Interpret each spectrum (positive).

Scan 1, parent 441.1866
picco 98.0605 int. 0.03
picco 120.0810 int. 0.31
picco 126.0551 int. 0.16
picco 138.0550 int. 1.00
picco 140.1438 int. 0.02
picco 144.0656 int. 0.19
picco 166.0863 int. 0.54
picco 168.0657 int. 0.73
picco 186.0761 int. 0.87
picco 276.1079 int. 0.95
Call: C20H29N2O9+; most likely C20H28N2O9 as [M+H]+. No structure assigned. Retention time: 2.5 min.
Peak assignments: 120.0810 C8H10N+; 126.0551 C6H8NO2+; 138.0550 C7H8NO2+; 144.0656 C6H10NO3+; 166.0863 C9H12NO2+; 168.0657 C8H10NO3+; 186.0761 C8H12NO4+; 276.1079 C11H18NO7+

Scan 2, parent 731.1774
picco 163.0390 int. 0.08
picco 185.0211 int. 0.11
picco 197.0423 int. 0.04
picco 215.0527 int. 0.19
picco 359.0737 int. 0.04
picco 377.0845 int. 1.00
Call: The ion is C32H36NaO18+. Likely class: Organooxygen compounds. Retention time: 3.2 min.
Peak assignments: 163.0390 C9H7O3+; 185.0211 C9H6NaO3+; 215.0527 C7H12NaO6+; 377.0845 C16H18NaO9+

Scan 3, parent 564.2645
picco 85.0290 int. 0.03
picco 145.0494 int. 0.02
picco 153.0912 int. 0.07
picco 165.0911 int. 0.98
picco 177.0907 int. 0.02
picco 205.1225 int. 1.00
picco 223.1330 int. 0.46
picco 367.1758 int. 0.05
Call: C25H42NO13+; most likely C25H38O13 as [M+NH4]+. No structure assigned. Retention time: 3.2 min.
Peak assignments: 153.0912 C9H13O2+; 165.0911 C10H13O2+; 205.1225 C13H17O2+; 223.1330 C13H19O3+; 367.1758 C19H27O7+

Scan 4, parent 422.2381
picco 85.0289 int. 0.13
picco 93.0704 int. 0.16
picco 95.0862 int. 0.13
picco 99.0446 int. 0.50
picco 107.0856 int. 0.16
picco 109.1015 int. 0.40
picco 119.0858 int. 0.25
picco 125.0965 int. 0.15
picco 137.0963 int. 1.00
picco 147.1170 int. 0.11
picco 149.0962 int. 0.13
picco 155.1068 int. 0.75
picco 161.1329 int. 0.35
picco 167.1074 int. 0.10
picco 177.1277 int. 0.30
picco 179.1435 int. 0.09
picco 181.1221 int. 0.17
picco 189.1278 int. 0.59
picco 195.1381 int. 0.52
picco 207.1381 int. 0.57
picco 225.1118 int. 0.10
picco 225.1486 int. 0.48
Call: C19H36NO9+; most likely C19H32O9 as [M+NH4]+. No structure assigned. Retention time: 3.2 min.
Peak assignments: 85.0289 C4H5O2+; 93.0704 C7H9+; 95.0862 C7H11+; 99.0446 C5H7O2+; 107.0856 C8H11+; 109.1015 C8H13+; 119.0858 C9H11+; 125.0965 C8H13O+; 137.0963 C9H13O+; 147.1170 C11H15+; 149.0962 C10H13O+; 155.1068 C9H15O2+; 161.1329 C12H17+; 167.1074 C10H15O2+; 177.1277 C12H17O+; 179.1435 C12H19O+; 181.1221 C11H17O2+; 189.1278 C13H17O+; 195.1381 C12H19O2+; 207.1381 C13H19O2+; 225.1118 C12H17O4+; 225.1486 C13H21O3+

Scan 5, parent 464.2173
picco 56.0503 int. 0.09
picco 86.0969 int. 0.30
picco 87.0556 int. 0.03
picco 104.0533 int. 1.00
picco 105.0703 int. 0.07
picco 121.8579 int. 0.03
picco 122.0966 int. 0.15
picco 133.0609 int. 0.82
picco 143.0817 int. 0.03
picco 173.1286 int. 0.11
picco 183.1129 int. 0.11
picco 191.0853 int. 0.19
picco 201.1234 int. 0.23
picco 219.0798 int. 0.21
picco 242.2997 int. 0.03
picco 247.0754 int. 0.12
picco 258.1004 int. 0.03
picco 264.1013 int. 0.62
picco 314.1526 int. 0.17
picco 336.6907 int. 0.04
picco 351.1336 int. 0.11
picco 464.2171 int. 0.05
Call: C18H34N5O7S+; most likely C18H33N5O7S as [M+H]+. No structure assigned. Likely class: Polypeptides. Retention time: 3.0 min.
Peak assignments: 56.0503 C3H6N+; 86.0969 C5H12N+; 104.0533 C4H10NS+; 105.0703 C8H9+; 122.0966 C8H12N+; 133.0609 C4H9N2O3+; 173.1286 C8H17N2O2+; 183.1129 C9H15N2O2+; 201.1234 C9H17N2O3+; 264.1013 C9H18N3O4S+; 314.1526 C14H24N3O3S+; 351.1336 C12H23N4O6S+; 464.2171 precursor
Ranked candidates for C18H33N5O7S [M+H]+: 0.13 CCC(C)C(N)C(=O)NC(CO)C(=O)NC(CCSC)C(=O)NC(CC(N)=O)C(=O)O (in silico); 0.87 other

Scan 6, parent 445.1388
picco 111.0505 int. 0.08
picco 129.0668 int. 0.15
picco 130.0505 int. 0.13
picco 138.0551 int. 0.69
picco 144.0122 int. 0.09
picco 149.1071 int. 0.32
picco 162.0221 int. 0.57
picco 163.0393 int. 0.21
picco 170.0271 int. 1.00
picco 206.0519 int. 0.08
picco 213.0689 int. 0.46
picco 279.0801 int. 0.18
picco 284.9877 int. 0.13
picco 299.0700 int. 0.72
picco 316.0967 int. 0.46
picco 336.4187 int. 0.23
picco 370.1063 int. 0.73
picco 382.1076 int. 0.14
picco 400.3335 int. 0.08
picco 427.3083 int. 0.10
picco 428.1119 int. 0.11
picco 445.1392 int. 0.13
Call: C17H25N4O8S+; most likely C17H24N4O8S as [M+H]+. No structure assigned. Likely class: Carboxylic acids and derivatives. Retention time: 2.8 min.
Peak assignments: 129.0668 C5H9N2O2+; 130.0505 C5H8NO3+; 138.0551 C7H8NO2+; 144.0122 C5H6NO2S+; 149.1071 C9H13N2+; 162.0221 C5H8NO3S+; 163.0393 C9H7O3+; 170.0271 C7H8NO2S+; 213.0689 C9H13N2O2S+; 279.0801 C13H15N2O3S+; 299.0700 C12H15N2O5S+; 316.0967 C12H18N3O5S+; 370.1063 C15H20N3O6S+; 382.1076 C16H20N3O6S+; 428.1119 C17H22N3O8S+; 445.1392 precursor
Ranked candidates for C17H24N4O8S [M+H]+: 0.15 NC(CCC(=O)NC(CSCCCN1C(=O)C=CC1=O)C(=O)NCC(=O)O)C(=O)O (in silico); 0.03 CC1=CC(=O)N(CCSCC(NC(=O)CCC(N)C(=O)O)C(=O)NCC(=O)O)C1=O (in silico); 0.82 other

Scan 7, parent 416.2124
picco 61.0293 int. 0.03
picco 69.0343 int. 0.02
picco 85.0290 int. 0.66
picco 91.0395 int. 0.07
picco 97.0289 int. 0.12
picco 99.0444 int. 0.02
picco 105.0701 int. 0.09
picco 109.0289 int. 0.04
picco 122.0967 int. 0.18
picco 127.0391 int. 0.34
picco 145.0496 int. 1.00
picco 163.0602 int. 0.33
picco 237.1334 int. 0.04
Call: The ion is C16H34NO11+. Retention time: 3.0 min.
Peak assignments: 85.0290 C4H5O2+; 91.0395 C3H7O3+; 97.0289 C5H5O2+; 105.0701 C8H9+; 109.0289 C6H5O2+; 127.0391 C6H7O3+; 145.0496 C6H9O4+; 163.0602 C6H11O5+

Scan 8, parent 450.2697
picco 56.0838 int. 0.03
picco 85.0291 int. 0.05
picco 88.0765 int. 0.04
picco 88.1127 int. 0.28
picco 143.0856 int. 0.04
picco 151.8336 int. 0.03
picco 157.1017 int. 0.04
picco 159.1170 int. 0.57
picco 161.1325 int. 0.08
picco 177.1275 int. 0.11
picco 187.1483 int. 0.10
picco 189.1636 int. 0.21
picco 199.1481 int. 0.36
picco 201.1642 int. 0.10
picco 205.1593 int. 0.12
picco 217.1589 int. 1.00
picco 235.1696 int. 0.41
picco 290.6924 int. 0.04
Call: The ion is C21H40NO9+. Likely class: Prenol lipids. Retention time: 3.1 min.
Peak assignments: 85.0291 C4H5O2+; 157.1017 C12H13+; 159.1170 C12H15+; 161.1325 C12H17+; 177.1275 C12H17O+; 187.1483 C14H19+; 189.1636 C14H21+; 199.1481 C15H19+; 201.1642 C15H21+; 205.1593 C14H21O+; 217.1589 C15H21O+; 235.1696 C15H23O2+

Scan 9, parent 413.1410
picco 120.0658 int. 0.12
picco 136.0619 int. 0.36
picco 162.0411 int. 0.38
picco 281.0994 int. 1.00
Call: Neutral formula C15H20N6O8 ([M+H]+); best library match N6-Threonylcarbamoyladenosine, SMILES CC(O)C(NC(=O)Nc1ncnc2c1ncn2C1OC(CO)C(O)C1O)C(=O)O. Retention time: 3.3 min.
Peak assignments: 120.0658 C4H10NO3+ (piece *NC(C(=O)O)C(C)O); 136.0619 C5H6N5+ protonated adenine; 162.0411 C6H4N5O+; 281.0994 C10H13N6O4+ (piece *n1cnc2c(NC(=O)NC(C(=O)O)C(C)O)ncnc21)

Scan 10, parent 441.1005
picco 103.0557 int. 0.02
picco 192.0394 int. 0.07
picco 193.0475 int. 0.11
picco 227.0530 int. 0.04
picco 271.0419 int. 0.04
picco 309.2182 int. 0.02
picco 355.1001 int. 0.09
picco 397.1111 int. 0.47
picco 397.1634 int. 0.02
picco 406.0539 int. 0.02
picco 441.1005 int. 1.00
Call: C17H22NaO12+; most likely C17H22O12 as [M+Na]+. No structure assigned. Likely class: Organooxygen compounds. Retention time: 3.4 min.
Peak assignments: 192.0394 C8H9NaO4+•; 193.0475 C8H10NaO4+; 227.0530 C8H12NaO6+; 271.0419 C9H12NaO8+; 355.1001 C14H20NaO9+; 397.1111 C16H22NaO10+; 441.1005 precursor
Ranked candidates for C17H22O12 [M+Na]+: 0.13 COc1cc(O)cc(OC)c1OC1OC(COC(=O)CC(=O)O)C(O)C(O)C1O (in silico); 0.11 COc1cc(OC2OC(COC(=O)CC(=O)O)C(O)C(O)C2O)cc(OC)c1O (in silico); 0.76 other

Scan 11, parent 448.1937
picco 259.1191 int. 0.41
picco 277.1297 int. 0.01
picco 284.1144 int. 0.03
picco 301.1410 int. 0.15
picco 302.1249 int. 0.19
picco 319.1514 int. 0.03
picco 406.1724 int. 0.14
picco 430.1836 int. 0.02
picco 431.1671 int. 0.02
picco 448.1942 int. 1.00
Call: C19H26N7O6+; most likely C19H25N7O6 as [M+H]+. No structure assigned. Retention time: 3.2 min.
Peak assignments: 259.1191 C13H15N4O2+; 284.1144 C14H14N5O2+; 301.1410 C14H17N6O2+; 302.1249 C14H16N5O3+; 319.1514 C14H19N6O3+; 406.1724 C18H24N5O6+; 431.1671 C19H23N6O6+; 448.1942 precursor
Ranked candidates for C19H25N7O6 [M+H]+: 0.57 NC1=NC2NCC(CNc3ccc(C(=O)NC(CCC(=O)O)C(=O)O)cc3)NC2C(=O)N1; 0.43 other

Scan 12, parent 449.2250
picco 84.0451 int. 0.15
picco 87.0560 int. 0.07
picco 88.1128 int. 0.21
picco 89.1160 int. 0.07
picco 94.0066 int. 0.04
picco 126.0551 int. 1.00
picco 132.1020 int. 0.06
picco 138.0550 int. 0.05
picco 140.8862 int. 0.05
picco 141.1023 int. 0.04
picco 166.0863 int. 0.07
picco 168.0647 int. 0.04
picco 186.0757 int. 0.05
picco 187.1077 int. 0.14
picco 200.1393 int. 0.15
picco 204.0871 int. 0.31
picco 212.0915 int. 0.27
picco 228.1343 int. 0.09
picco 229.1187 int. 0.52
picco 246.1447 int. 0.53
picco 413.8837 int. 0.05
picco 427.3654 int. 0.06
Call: The ion is C18H33N4O9+. Retention time: 2.4 min.
Peak assignments: 84.0451 C4H6NO+; 87.0560 C3H7N2O+; 88.1128 C5H14N+; 126.0551 C6H8NO2+; 132.1020 C6H14NO2+; 138.0550 C7H8NO2+; 141.1023 C7H13N2O+; 166.0863 C9H12NO2+; 186.0757 C8H12NO4+; 187.1077 C8H15N2O3+; 200.1393 C9H18N3O2+; 204.0871 C8H14NO5+; 212.0915 C10H14NO4+; 228.1343 C10H18N3O3+; 229.1187 C10H17N2O4+; 246.1447 C10H20N3O4+

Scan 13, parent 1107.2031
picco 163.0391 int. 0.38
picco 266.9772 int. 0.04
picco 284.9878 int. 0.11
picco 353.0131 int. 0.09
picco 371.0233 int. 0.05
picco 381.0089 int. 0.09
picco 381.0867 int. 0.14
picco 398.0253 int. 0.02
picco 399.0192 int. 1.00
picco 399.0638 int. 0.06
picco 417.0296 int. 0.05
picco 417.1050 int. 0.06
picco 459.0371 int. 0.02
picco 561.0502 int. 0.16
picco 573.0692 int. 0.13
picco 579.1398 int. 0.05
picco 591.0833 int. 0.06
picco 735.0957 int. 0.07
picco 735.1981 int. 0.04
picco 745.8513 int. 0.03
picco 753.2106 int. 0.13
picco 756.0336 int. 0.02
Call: Unassigned. Retention time: 3.3 min.

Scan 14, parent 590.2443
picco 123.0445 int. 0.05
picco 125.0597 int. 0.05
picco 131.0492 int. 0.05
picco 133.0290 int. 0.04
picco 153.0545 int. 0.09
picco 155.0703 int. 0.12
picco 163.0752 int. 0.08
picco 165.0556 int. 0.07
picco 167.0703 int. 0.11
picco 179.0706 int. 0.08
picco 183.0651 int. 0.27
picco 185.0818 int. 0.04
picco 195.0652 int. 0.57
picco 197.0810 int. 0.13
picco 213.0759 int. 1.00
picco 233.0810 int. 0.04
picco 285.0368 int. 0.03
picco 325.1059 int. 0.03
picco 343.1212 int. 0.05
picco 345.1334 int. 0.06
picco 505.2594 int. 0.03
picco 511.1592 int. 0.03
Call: C26H40NO14+; most likely C26H36O14 as [M+NH4]+. No structure assigned. Likely class: Lignan glycosides. Retention time: 3.2 min.
Peak assignments: 123.0445 C7H7O2+; 125.0597 C7H9O2+; 131.0492 C9H7O+; 153.0545 C8H9O3+; 155.0703 C8H11O3+; 163.0752 C10H11O2+; 165.0556 C9H9O3+; 167.0703 C9H11O3+; 179.0706 C10H11O3+; 183.0651 C9H11O4+; 185.0818 C9H13O4+; 195.0652 C10H11O4+; 197.0810 C10H13O4+; 213.0759 C10H13O5+

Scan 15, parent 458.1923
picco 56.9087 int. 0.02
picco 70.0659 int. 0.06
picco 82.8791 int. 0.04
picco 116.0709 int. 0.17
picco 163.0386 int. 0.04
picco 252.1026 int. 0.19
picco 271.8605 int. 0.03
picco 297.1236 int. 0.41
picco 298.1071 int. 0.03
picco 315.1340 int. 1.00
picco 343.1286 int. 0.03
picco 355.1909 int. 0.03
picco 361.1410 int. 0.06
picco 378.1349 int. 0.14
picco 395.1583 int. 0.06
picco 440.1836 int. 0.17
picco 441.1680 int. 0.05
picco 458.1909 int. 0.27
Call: C23H28N3O7+; most likely C23H27N3O7 as [M+H]+. No structure assigned. Retention time: 2.9 min.
Peak assignments: 70.0659 C4H8N+; 116.0709 C5H10NO2+; 252.1026 C16H14NO2+; 297.1236 C17H17N2O3+; 315.1340 C17H19N2O4+; 361.1410 C18H21N2O6+; 378.1349 C22H20NO5+; 440.1836 C23H26N3O6+; 458.1909 precursor
Ranked candidates for C23H27N3O7 [M+H]+: 0.15 NC(Cc1ccc(O)c(-c2cc(CC(N)C(=O)N3CCCC3C(=O)O)ccc2O)c1)C(=O)O (in silico); 0.85 other

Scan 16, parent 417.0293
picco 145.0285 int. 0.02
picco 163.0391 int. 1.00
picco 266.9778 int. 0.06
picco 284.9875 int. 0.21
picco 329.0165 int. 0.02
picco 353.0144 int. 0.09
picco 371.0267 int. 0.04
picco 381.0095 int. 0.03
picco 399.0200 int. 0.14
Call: Level 4: C15H13O14+. Retention time: 3.2 min.
Peak assignments: 163.0391 C9H7O3+; 353.0144 C14H9O11+; 399.0200 C15H11O13+

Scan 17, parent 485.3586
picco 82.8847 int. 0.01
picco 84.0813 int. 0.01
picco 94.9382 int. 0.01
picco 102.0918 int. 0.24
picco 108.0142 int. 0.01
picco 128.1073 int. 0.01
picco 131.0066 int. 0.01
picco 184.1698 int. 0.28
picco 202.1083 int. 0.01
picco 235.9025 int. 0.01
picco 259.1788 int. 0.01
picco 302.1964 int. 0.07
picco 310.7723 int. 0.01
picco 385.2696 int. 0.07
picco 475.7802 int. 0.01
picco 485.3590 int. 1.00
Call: C26H49N2O6+; most likely C26H48N2O6 as [M+H]+. No structure assigned. Likely class: Piperidines. Retention time: 2.4 min.
Peak assignments: 102.0918 C5H12NO+; 128.1073 C7H14NO+; 184.1698 C11H22NO+; 202.1083 C9H16NO4+; 302.1964 C15H28NO5+; 385.2696 C20H37N2O5+; 485.3590 precursor
Ranked candidates for C26H48N2O6 [M+H]+: 0.49 CC1(C)CC(OC(=O)CCC(=O)OC2CC(C)(C)N(CCO)C(C)(C)C2)CC(C)(C)N1CCO; 0.05 CCON1C(C)(C)CC(OC(=O)CCC(=O)OC2CC(C)(C)N(OCC)C(C)(C)C2)CC1(C)C; 0.46 other

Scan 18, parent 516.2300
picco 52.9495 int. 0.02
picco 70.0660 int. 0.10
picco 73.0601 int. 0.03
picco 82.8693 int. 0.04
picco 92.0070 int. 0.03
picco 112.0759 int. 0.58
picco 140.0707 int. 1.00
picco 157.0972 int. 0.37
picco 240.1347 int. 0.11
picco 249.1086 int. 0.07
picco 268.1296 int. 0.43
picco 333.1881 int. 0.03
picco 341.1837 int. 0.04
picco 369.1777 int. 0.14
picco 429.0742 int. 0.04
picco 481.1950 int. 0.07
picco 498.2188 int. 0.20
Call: C21H34N5O10+; most likely C21H33N5O10 as [M+H]+. No structure assigned. Likely class: Polypeptides. Retention time: 2.7 min.
Peak assignments: 70.0660 C4H8N+; 112.0759 C6H10NO+; 140.0707 C7H10NO2+; 157.0972 C7H13N2O2+; 240.1347 C11H18N3O3+; 249.1086 C9H17N2O6+; 268.1296 C12H18N3O4+; 369.1777 C16H25N4O6+; 481.1950 C21H29N4O9+; 498.2188 C21H32N5O9+
Ranked candidates for C21H33N5O10 [M+H]+: 0.19 CC(=O)N1CCCC1C(=O)NC(CCC(N)=O)C(=O)NC(C(=O)NC(CCC(=O)O)C(=O)O)C(C)O (in silico); 0.81 other

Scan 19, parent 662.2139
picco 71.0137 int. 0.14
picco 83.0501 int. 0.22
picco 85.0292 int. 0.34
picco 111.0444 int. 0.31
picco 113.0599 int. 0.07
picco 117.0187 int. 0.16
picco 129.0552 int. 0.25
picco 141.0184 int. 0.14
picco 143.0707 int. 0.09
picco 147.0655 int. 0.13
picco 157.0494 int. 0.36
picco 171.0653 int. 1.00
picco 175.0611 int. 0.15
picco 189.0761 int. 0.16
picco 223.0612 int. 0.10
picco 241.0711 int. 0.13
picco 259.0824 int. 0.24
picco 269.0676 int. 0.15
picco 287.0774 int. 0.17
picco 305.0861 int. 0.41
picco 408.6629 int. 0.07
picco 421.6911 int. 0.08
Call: C24H40NO20+; most likely C24H36O20 as [M+NH4]+. No structure assigned. Retention time: 2.2 min.
Peak assignments: 71.0137 C3H3O2+; 83.0501 C5H7O+; 85.0292 C4H5O2+; 111.0444 C6H7O2+; 113.0599 C6H9O2+; 117.0187 C4H5O4+; 129.0552 C6H9O3+; 141.0184 C6H5O4+; 143.0707 C7H11O3+; 147.0655 C6H11O4+; 157.0494 C7H9O4+; 171.0653 C8H11O4+; 175.0611 C7H11O5+; 189.0761 C8H13O5+; 223.0612 C11H11O5+; 241.0711 C11H13O6+; 259.0824 C11H15O7+; 287.0774 C12H15O8+; 305.0861 C12H17O9+

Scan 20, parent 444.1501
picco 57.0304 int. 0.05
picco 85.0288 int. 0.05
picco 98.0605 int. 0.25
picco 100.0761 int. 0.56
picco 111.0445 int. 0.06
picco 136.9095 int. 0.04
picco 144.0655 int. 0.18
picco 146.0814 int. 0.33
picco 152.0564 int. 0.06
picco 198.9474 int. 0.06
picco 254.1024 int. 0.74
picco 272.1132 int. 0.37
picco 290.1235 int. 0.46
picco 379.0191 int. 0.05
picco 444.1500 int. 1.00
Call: Precursor ion composition C19H26NO11+; no structure assigned. Retention time: 2.5 min.
Peak assignments: 85.0288 C4H5O2+; 111.0445 C6H7O2+; 152.0564 C4H10NO5+; 254.1024 C12H16NO5+; 272.1132 C12H18NO6+; 290.1235 C12H20NO7+; 444.1500 precursor

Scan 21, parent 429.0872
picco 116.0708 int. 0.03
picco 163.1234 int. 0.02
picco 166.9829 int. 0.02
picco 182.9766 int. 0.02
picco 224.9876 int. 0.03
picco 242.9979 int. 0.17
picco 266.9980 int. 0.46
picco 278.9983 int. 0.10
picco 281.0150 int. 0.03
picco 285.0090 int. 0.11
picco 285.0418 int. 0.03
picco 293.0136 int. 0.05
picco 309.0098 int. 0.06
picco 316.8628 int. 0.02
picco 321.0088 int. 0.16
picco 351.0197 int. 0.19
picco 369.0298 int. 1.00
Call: Unassigned. Retention time: 2.3 min.

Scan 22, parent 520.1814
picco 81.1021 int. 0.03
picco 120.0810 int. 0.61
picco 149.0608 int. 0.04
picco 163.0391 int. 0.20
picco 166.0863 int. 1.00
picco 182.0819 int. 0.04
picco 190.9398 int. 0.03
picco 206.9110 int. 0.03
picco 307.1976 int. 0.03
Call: No annotation. Retention time: 2.6 min.

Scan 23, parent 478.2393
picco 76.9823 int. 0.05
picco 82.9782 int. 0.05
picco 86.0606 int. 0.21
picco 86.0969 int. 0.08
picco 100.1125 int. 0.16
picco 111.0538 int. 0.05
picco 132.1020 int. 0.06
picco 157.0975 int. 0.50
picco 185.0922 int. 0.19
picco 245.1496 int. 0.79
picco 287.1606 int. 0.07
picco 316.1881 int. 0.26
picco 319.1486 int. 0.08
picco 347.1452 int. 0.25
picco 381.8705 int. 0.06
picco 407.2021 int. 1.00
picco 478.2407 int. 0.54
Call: C20H36N3O10+; most likely C20H35N3O10 as [M+H]+. No structure assigned. Retention time: 2.3 min.
Peak assignments: 86.0606 C4H8NO+; 86.0969 C5H12N+; 100.1125 C6H14N+; 132.1020 C6H14NO2+; 157.0975 C7H13N2O2+; 185.0922 C8H13N2O3+; 245.1496 C11H21N2O4+; 287.1606 C13H23N2O5+; 347.1452 C14H23N2O8+; 407.2021 C17H31N2O9+; 478.2407 precursor

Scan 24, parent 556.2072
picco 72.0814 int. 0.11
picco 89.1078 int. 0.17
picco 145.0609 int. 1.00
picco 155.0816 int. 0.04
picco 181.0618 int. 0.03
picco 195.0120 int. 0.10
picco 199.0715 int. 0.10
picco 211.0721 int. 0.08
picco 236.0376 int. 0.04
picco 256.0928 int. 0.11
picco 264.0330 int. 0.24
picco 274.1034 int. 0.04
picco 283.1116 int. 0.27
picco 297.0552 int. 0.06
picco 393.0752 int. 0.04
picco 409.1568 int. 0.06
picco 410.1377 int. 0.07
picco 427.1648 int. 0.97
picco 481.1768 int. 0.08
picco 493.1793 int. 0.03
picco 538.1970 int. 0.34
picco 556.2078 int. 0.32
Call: C23H34N5O9S+; most likely C23H33N5O9S as [M+H]+. No structure assigned. Likely class: Carboxylic acids and derivatives. Retention time: 2.3 min.
Peak assignments: 72.0814 C4H10N+; 89.1078 C4H13N2+; 145.0609 C5H9N2O3+; 195.0120 C9H7O3S+; 199.0715 C8H11N2O4+; 211.0721 C9H11N2O4+; 256.0928 C10H14N3O5+; 264.0330 C12H10NO4S+; 393.0752 C17H17N2O7S+; 410.1377 C18H24N3O6S+; 427.1648 C18H27N4O6S+; 481.1768 C21H29N4O7S+; 538.1970 C23H32N5O8S+; 556.2078 precursor

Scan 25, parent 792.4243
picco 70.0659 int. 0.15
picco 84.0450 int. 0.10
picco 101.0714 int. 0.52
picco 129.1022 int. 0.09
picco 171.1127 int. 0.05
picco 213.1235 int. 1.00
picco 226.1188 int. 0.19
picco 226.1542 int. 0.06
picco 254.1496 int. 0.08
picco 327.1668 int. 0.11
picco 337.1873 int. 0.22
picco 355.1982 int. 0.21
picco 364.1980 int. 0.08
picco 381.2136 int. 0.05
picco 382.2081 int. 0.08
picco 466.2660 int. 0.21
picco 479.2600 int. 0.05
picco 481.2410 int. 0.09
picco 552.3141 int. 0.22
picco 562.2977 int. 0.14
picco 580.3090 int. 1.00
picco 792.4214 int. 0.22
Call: C36H58N9O11+; most likely C36H57N9O11 as [M+H]+. No structure assigned. Retention time: 3.3 min.
Peak assignments: 70.0659 C4H8N+; 84.0450 C4H6NO+; 101.0714 C4H9N2O+; 129.1022 C6H13N2O+; 171.1127 C8H15N2O2+; 213.1235 C10H17N2O3+; 226.1188 C10H16N3O3+; 254.1496 C12H20N3O3+; 327.1668 C14H23N4O5+; 580.3090 C26H42N7O8+; 792.4214 precursor

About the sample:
Source given for the study: Viridiplantae
Mass spectrometer: Orbitrap Fusion
Setting: botanical garden, adult live plants
Title: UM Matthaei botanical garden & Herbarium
Tags: Plant peptides
MassIVE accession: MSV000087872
